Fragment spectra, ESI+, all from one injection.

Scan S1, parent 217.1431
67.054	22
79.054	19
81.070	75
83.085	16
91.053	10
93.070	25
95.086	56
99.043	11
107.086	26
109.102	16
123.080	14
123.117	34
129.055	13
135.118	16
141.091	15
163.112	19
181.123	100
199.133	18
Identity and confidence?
Ion C11H21O4+, likely [M+H]+ of C11H20O4; structure open. tR 5.8 min.
Peak assignments: 67.054 = C5H7+ (loss of C6H14O4); 79.054 = C6H7+ (loss of C5H14O4); 81.070 = C6H9+ (loss of C5H12O4); 83.085 = C6H11+ (loss of C5H10O4); 91.053 = C7H7+ (loss of C4H14O4); 93.070 = C7H9+ (loss of C4H12O4); 95.086 = C7H11+ (loss of C4H10O4); 99.043 = C5H7O2+ (loss of C6H14O2); 107.086 = C8H11+ (loss of C3H10O4); 109.102 = C8H13+ (loss of C3H8O4); 123.080 = C8H11O+ (loss of C3H10O3); 123.117 = C9H15+ (loss of C2H6O4); 129.055 = C6H9O3+ (loss of C5H12O); 135.118 = C10H15+ (loss of CH6O4); 141.091 = C8H13O2+ (loss of C3H8O2); 163.112 = C11H15O+ (loss of 3 H2O); 181.123 = C11H17O2+ (loss of 2 H2O); 199.133 = C11H19O3+ (loss of H2O)

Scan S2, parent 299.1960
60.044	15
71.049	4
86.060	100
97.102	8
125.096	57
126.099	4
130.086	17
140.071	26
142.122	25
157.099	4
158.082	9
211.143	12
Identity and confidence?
Tentative composition C15H27N2O4+. tR 5.8 min.
Peak assignments: 60.044 = C2H6NO+; 71.049 = C4H7O+; 86.060 = C4H8NO+; 97.102 = C7H13+; 125.096 = C8H13O+ (loss of C7H14N2O3); 130.086 = C6H12NO2+ (loss of C9H15NO2); 140.071 = C7H10NO2+ (loss of C8H17NO2); 142.122 = C8H16NO+ (loss of C7H11NO3); 158.082 = C7H12NO3+ (loss of C8H15NO); 211.143 = C11H19N2O2+ (loss of C4H8O2)

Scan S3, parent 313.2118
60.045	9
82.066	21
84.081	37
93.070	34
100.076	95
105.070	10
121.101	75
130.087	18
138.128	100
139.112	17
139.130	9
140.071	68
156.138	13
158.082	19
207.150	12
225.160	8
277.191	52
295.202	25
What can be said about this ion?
Ion C16H29N2O4+, likely [M+H]+ of C16H28N2O4; structure open. tR 5.9 min.
Peak assignments: 60.045 = C2H6NO+; 82.066 = C5H8N+; 84.081 = C5H10N+; 93.070 = C7H9+; 100.076 = C5H10NO+; 105.070 = C8H9+; 121.101 = C9H13+ (loss of C7H16N2O4); 130.087 = C6H12NO2+ (loss of C10H17NO2); 138.128 = C9H16N+ (loss of C7H13NO4); 139.112 = C9H15O+ (loss of C7H14N2O3); 140.071 = C7H10NO2+ (loss of C9H19NO2); 156.138 = C9H18NO+ (loss of C7H11NO3); 158.082 = C7H12NO3+ (loss of C9H17NO); 207.150 = C12H19N2O+ (loss of C4H10O3); 225.160 = C12H21N2O2+ (loss of C4H8O2); 277.191 = C16H25N2O2+ (loss of 2 H2O); 295.202 = C16H27N2O3+ (loss of H2O)

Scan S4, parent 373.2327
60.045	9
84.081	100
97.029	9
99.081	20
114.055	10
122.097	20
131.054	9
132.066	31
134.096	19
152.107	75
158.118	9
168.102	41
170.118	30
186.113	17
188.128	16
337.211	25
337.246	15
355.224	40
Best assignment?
Ion C18H33N2O6+, likely [M+H]+ of C18H32N2O6; structure open. Likely class: Carboxylic acids and derivatives. tR 5.9 min.
Peak assignments: 60.045 = C2H6NO+; 84.081 = C5H10N+; 97.029 = C5H5O2+; 99.081 = C6H11O+; 114.055 = C5H8NO2+; 122.097 = C8H12N+; 132.066 = C5H10NO3+; 134.096 = C9H12N+; 152.107 = C9H14NO+; 158.118 = C8H16NO2+; 168.102 = C9H14NO2+; 170.118 = C9H16NO2+; 186.113 = C9H16NO3+ (loss of C9H17NO3); 188.128 = C9H18NO3+ (loss of C9H15NO3); 337.211 = C18H29N2O4+ (loss of 2 H2O); 355.224 = C18H31N2O5+ (loss of H2O)

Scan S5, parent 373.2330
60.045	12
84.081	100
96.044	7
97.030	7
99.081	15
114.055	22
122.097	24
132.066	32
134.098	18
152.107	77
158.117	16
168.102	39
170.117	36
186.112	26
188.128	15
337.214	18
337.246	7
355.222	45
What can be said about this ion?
Ion C18H33N2O6+, likely [M+H]+ of C18H32N2O6; structure open. Likely class: Carboxylic acids and derivatives. tR 6.0 min.
Peak assignments: 60.045 = C2H6NO+; 84.081 = C5H10N+; 96.044 = C5H6NO+; 97.030 = C5H5O2+; 99.081 = C6H11O+; 114.055 = C5H8NO2+; 122.097 = C8H12N+; 132.066 = C5H10NO3+; 152.107 = C9H14NO+; 158.117 = C8H16NO2+; 168.102 = C9H14NO2+; 170.117 = C9H16NO2+; 186.112 = C9H16NO3+ (loss of C9H17NO3); 188.128 = C9H18NO3+ (loss of C9H15NO3); 337.214 = C18H29N2O4+ (loss of 2 H2O); 355.222 = C18H31N2O5+ (loss of H2O)

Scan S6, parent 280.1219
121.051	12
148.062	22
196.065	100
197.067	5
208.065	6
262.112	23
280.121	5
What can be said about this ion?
Ion C12H18N5OS+, likely [M+H]+ of C12H17N5OS; structure open. tR 6.0 min.
Peak assignments: 121.051 = C5H5N4+ (loss of C7H13NOS); 148.062 = C6H6N5+ (loss of C6H12OS); 196.065 = C7H10N5S+ (loss of C5H8O); 208.065 = C8H10N5S+ (loss of C4H8O); 262.112 = C12H16N5S+ (loss of H2O); 280.121 = C12H18N5OS+ (precursor)

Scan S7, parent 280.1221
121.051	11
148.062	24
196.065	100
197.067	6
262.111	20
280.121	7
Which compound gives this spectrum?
Ion C12H18N5OS+, likely [M+H]+ of C12H17N5OS; structure open. Likely class: Imidazopyrimidines. tR 6.0 min.
Peak assignments: 121.051 = C5H5N4+ (loss of C7H13NOS); 148.062 = C6H6N5+ (loss of C6H12OS); 196.065 = C7H10N5S+ (loss of C5H8O); 262.111 = C12H16N5S+ (loss of H2O); 280.121 = C12H18N5OS+ (precursor)

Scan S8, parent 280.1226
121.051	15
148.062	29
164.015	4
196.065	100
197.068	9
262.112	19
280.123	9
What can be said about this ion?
Ion C12H18N5OS+, likely [M+H]+ of C12H17N5OS; structure open. Likely class: Imidazopyrimidines. tR 6.0 min.
Peak assignments: 121.051 = C5H5N4+ (loss of C7H13NOS); 148.062 = C6H6N5+ (loss of C6H12OS); 164.015 = C8H6NOS+ (loss of C4H12N4); 196.065 = C7H10N5S+ (loss of C5H8O); 262.112 = C12H16N5S+ (loss of H2O); 280.123 = C12H18N5OS+ (precursor)

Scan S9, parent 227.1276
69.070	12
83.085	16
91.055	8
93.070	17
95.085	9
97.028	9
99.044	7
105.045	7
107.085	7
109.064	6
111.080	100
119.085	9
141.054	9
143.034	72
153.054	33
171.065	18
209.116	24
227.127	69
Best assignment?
Ion C12H19O4+, likely [M+H]+ of C12H18O4; structure open. tR 6.0 min.
Peak assignments: 69.070 = C5H9+ (loss of C7H10O4); 83.085 = C6H11+ (loss of C6H8O4); 91.055 = C7H7+ (loss of C5H12O4); 93.070 = C7H9+ (loss of C5H10O4); 95.085 = C7H11+ (loss of C5H8O4); 97.028 = C5H5O2+ (loss of C7H14O2); 99.044 = C5H7O2+ (loss of C7H12O2); 107.085 = C8H11+ (loss of C4H8O4); 109.064 = C7H9O+ (loss of C5H10O3); 111.080 = C7H11O+ (loss of C5H8O3); 119.085 = C9H11+ (loss of C3H8O4); 141.054 = C7H9O3+ (loss of C5H10O); 143.034 = C6H7O4+ (loss of C6H12); 153.054 = C8H9O3+ (loss of C4H10O); 171.065 = C8H11O4+ (loss of C4H8); 209.116 = C12H17O3+ (loss of H2O); 227.127 = C12H19O4+ (precursor)

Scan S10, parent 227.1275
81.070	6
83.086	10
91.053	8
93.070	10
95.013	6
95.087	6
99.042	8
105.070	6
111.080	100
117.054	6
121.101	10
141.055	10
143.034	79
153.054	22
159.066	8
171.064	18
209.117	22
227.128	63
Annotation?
Ion C12H19O4+, likely [M+H]+ of C12H18O4; structure open. tR 6.0 min.
Peak assignments: 81.070 = C6H9+ (loss of C6H10O4); 83.086 = C6H11+ (loss of C6H8O4); 91.053 = C7H7+ (loss of C5H12O4); 93.070 = C7H9+ (loss of C5H10O4); 95.013 = C5H3O2+ (loss of C7H16O2); 99.042 = C5H7O2+ (loss of C7H12O2); 105.070 = C8H9+ (loss of C4H10O4); 111.080 = C7H11O+ (loss of C5H8O3); 117.054 = C5H9O3+ (loss of C7H10O); 121.101 = C9H13+ (loss of C3H6O4); 141.055 = C7H9O3+ (loss of C5H10O); 143.034 = C6H7O4+ (loss of C6H12); 153.054 = C8H9O3+ (loss of C4H10O); 159.066 = C7H11O4+ (loss of C5H8); 171.064 = C8H11O4+ (loss of C4H8); 209.117 = C12H17O3+ (loss of H2O); 227.128 = C12H19O4+ (precursor)

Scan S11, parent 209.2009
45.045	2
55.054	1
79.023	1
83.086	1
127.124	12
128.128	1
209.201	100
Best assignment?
Ion C13H25N2+, likely [M+H]+ of C13H24N2; structure open. tR 6.0 min.
Peak assignments: 55.054 = C4H7+ (loss of C9H18N2); 83.086 = C6H11+ (loss of C7H14N2); 127.124 = C7H15N2+ (loss of C6H10); 209.201 = C13H25N2+ (precursor)

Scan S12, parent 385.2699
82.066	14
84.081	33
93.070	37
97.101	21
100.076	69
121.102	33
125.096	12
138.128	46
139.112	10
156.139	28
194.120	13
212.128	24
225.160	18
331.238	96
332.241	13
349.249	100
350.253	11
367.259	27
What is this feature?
Ion C20H37N2O5+, likely [M+H]+ of C20H36N2O5; structure open. tR 6.1 min.
Peak assignments: 82.066 = C5H8N+; 84.081 = C5H10N+; 93.070 = C7H9+; 97.101 = C7H13+; 100.076 = C5H10NO+; 121.102 = C9H13+; 125.096 = C8H13O+; 138.128 = C9H16N+; 139.112 = C9H15O+; 156.139 = C9H18NO+; 212.128 = C11H18NO3+ (loss of C9H19NO2); 225.160 = C12H21N2O2+ (loss of C8H16O3); 331.238 = C20H31N2O2+ (loss of 3 H2O); 349.249 = C20H33N2O3+ (loss of 2 H2O); 367.259 = C20H35N2O4+ (loss of H2O)

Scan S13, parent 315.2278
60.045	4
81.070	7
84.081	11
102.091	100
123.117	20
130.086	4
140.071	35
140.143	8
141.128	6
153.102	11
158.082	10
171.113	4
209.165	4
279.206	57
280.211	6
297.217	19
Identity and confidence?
Ion C16H31N2O4+, likely [M+H]+ of C16H30N2O4; structure open. tR 6.1 min.
Peak assignments: 60.045 = C2H6NO+; 81.070 = C6H9+; 84.081 = C5H10N+; 102.091 = C5H12NO+; 123.117 = C9H15+ (loss of C7H16N2O4); 130.086 = C6H12NO2+ (loss of C10H19NO2); 140.071 = C7H10NO2+ (loss of C9H21NO2); 140.143 = C9H18N+ (loss of C7H13NO4); 141.128 = C9H17O+ (loss of C7H14N2O3); 153.102 = C8H13N2O+ (loss of C8H18O3); 158.082 = C7H12NO3+ (loss of C9H19NO); 171.113 = C8H15N2O2+ (loss of C8H16O2); 209.165 = C12H21N2O+ (loss of C4H10O3); 279.206 = C16H27N2O2+ (loss of 2 H2O); 297.217 = C16H29N2O3+ (loss of H2O)

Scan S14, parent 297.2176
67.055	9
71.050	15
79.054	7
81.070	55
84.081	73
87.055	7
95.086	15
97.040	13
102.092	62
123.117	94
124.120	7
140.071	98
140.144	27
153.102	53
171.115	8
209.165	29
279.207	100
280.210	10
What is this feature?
Composition C16H29N2O3+; not identified further. tR 6.1 min.
Peak assignments: 67.055 = C5H7+; 71.050 = C4H7O+; 79.054 = C6H7+; 81.070 = C6H9+; 84.081 = C5H10N+; 87.055 = C3H7N2O+; 95.086 = C7H11+; 97.040 = C4H5N2O+; 102.092 = C5H12NO+ (loss of C11H17NO2); 123.117 = C9H15+ (loss of C7H14N2O3); 140.071 = C7H10NO2+ (loss of C9H19NO); 140.144 = C9H18N+ (loss of C7H11NO3); 153.102 = C8H13N2O+ (loss of C8H16O2); 171.115 = C13H15+ (loss of C3H14N2O3); 209.165 = C12H21N2O+ (loss of C4H8O2); 279.207 = C16H27N2O2+ (loss of H2O)

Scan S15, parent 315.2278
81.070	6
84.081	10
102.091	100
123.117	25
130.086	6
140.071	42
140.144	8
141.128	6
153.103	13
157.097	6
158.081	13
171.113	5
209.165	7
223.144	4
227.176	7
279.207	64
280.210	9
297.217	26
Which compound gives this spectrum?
Ion C16H31N2O4+, likely [M+H]+ of C16H30N2O4; structure open. Likely class: Carboxylic acids and derivatives. tR 6.2 min.
Peak assignments: 81.070 = C6H9+; 84.081 = C5H10N+; 102.091 = C5H12NO+; 123.117 = C9H15+ (loss of C7H16N2O4); 130.086 = C6H12NO2+ (loss of C10H19NO2); 140.071 = C7H10NO2+ (loss of C9H21NO2); 140.144 = C9H18N+ (loss of C7H13NO4); 141.128 = C9H17O+ (loss of C7H14N2O3); 153.103 = C8H13N2O+ (loss of C8H18O3); 157.097 = C7H13N2O2+ (loss of C9H18O2); 158.081 = C7H12NO3+ (loss of C9H19NO); 171.113 = C8H15N2O2+ (loss of C8H16O2); 209.165 = C12H21N2O+ (loss of C4H10O3); 227.176 = C12H23N2O2+ (loss of C4H8O2); 279.207 = C16H27N2O2+ (loss of 2 H2O); 297.217 = C16H29N2O3+ (loss of H2O)

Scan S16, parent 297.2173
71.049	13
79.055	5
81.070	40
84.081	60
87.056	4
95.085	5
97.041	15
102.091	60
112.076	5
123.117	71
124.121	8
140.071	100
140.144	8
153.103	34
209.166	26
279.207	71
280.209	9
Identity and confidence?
Composition C16H29N2O3+; not identified further. tR 6.2 min.
Peak assignments: 71.049 = C4H7O+; 79.055 = C6H7+; 81.070 = C6H9+; 84.081 = C5H10N+; 87.056 = C3H7N2O+; 95.085 = C7H11+; 97.041 = C4H5N2O+; 102.091 = C5H12NO+ (loss of C11H17NO2); 112.076 = C6H10NO+ (loss of C10H19NO2); 123.117 = C9H15+ (loss of C7H14N2O3); 140.071 = C7H10NO2+ (loss of C9H19NO); 140.144 = C9H18N+ (loss of C7H11NO3); 153.103 = C8H13N2O+ (loss of C8H16O2); 209.166 = C12H21N2O+ (loss of C4H8O2); 279.207 = C16H27N2O2+ (loss of H2O)

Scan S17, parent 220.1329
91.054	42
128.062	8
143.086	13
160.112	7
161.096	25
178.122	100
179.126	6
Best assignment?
Ion C13H18NO2+, likely [M+H]+ of C13H17NO2; structure open. tR 6.2 min.
Possible structures for C13H17NO2 [M+H]+ (probability): N-(3-oxo-1-phenylpentan-2-yl)acetamide, CCC(=O)C(Cc1ccccc1)NC(C)=O: 0.45; N-(3-oxo-5-phenylpentan-2-yl)acetamide, CC(=O)NC(C)C(=O)CCc1ccccc1: 0.04; not listed: 0.51
Peak assignments: 91.054 = C7H7+ (loss of C6H11NO2); 143.086 = C11H11+ (loss of C2H7NO2); 160.112 = C11H14N+ (loss of C2H4O2); 161.096 = C11H13O+ (loss of C2H5NO); 178.122 = C11H16NO+ (loss of C2H2O)

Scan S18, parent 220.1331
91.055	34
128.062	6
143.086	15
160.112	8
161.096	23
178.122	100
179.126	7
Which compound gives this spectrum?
Ion C13H18NO2+, likely [M+H]+ of C13H17NO2; structure open. tR 6.3 min.
Possible structures for C13H17NO2 [M+H]+ (probability): N-(3-oxo-1-phenylpentan-2-yl)acetamide, CCC(=O)C(Cc1ccccc1)NC(C)=O: 0.45; N-(3-oxo-5-phenylpentan-2-yl)acetamide, CC(=O)NC(C)C(=O)CCc1ccccc1: 0.04; not listed: 0.51
Peak assignments: 91.055 = C7H7+ (loss of C6H11NO2); 143.086 = C11H11+ (loss of C2H7NO2); 160.112 = C11H14N+ (loss of C2H4O2); 161.096 = C11H13O+ (loss of C2H5NO); 178.122 = C11H16NO+ (loss of C2H2O)

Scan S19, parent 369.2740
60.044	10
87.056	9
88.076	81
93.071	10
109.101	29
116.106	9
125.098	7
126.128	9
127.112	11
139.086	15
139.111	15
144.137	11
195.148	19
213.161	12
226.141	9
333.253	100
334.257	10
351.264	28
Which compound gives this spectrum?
Composition C20H37N2O4+; not identified further. tR 6.3 min.
Peak assignments: 60.044 = C2H6NO+; 87.056 = C3H7N2O+; 88.076 = C4H10NO+; 93.071 = C7H9+; 109.101 = C8H13+; 116.106 = C6H14NO+; 126.128 = C8H16N+; 127.112 = C8H15O+; 139.086 = C7H11N2O+; 139.111 = C9H15O+; 144.137 = C8H18NO+; 195.148 = C11H19N2O+ (loss of C9H18O3); 213.161 = C11H21N2O2+ (loss of C9H16O2); 333.253 = C20H33N2O2+ (loss of 2 H2O); 351.264 = C20H35N2O3+ (loss of H2O)

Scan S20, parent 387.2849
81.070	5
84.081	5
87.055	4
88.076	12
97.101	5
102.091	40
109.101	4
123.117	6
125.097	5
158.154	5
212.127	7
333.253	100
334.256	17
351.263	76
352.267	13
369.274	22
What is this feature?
Ion C20H39N2O5+, likely [M+H]+ of C20H38N2O5; structure open. tR 6.3 min.
Peak assignments: 81.070 = C6H9+; 84.081 = C5H10N+; 87.055 = C3H7N2O+; 88.076 = C4H10NO+; 97.101 = C7H13+; 102.091 = C5H12NO+; 109.101 = C8H13+; 123.117 = C9H15+; 125.097 = C8H13O+; 158.154 = C9H20NO+; 212.127 = C11H18NO3+ (loss of C9H21NO2); 333.253 = C20H33N2O2+ (loss of 3 H2O); 351.263 = C20H35N2O3+ (loss of 2 H2O); 369.274 = C20H37N2O4+ (loss of H2O)

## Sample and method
Species: Streptomyces coelicolor
Mass spectrometer: ESI-qQTOF Impact II
Method: positive mode LC-MS/MS
Extract: ethyl acetate crude extract
Medium: A1 medium
Strain: M1146-epn/tmc
Genotype: heterologous expression of epn/tmc cluster
Study: Streptomyces sp. BRA-346 HeterologousExpression
